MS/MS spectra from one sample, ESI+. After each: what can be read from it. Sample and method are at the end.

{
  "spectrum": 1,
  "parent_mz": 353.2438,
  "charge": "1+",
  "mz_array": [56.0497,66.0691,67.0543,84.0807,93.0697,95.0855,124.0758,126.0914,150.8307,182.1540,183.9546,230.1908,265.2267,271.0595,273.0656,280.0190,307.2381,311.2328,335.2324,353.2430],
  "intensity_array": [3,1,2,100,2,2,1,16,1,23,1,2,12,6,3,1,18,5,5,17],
  "ion": ["","","","C5H10N+","","","","C7H12NO+","","C11H20NO+","","","C16H29N2O+ loss of C3H4O3","","","","C18H31N2O2+ loss of CH2O2","C17H31N2O3+ loss of C2H2O","C19H31N2O3+ loss of H2O","C19H33N2O4+ precursor"]
}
Ion formula probably C19H33N2O4+. Retention time: 350 s.

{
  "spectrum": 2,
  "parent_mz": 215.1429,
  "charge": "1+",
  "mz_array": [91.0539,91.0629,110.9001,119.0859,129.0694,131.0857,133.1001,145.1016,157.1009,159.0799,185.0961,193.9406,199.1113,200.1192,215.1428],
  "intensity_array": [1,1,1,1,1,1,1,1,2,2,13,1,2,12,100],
  "ion": ["C7H7+","","","C9H11+ loss of C6H8O","C10H9+ loss of C5H10O","C10H11+ loss of C5H8O","C10H13+ loss of C5H6O","C11H13+ loss of C4H6O","C12H13+ loss of C3H6O","C11H11O+ loss of C4H8","C13H13O+ loss of C2H6","","C14H15O+ loss of CH4","C14H16O+•","C15H19O+ precursor"]
}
Composition C15H19O+; not identified further. Retention time: 349 s.

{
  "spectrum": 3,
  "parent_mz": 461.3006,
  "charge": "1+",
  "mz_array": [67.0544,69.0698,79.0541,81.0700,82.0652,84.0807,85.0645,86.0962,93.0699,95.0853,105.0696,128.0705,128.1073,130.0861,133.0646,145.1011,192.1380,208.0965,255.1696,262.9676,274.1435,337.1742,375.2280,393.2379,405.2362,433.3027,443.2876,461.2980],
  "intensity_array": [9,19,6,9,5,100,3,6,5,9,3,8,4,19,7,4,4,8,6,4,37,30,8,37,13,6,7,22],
  "ion": ["C5H7+","C5H9+","C6H7+","C6H9+","C5H8N+","C5H10N+","","C5H12N+","C7H9+","C7H11+","","C6H10NO2+","","C6H12NO2+","C9H9O+","","C12H18NO+","C11H14NO3+","C13H23N2O3+","","C16H20NO3+","C17H25N2O5+","C21H31N2O4+ loss of C5H10O","C21H33N2O5+ loss of C5H8","","","","C26H41N2O5+ precursor"]
}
Ion C26H41N2O5+, likely [M+H]+ of C26H40N2O5; structure open. Retention time: 349 s.

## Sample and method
Source: Mus musculus
Acquired on: Q Exactive
Study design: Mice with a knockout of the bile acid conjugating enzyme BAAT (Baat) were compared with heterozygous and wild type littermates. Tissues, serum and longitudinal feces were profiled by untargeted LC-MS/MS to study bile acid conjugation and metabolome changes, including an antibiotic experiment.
Run details: extract: 70% methanol; material: cecum
Study: BAAT knockout mouse metabolome
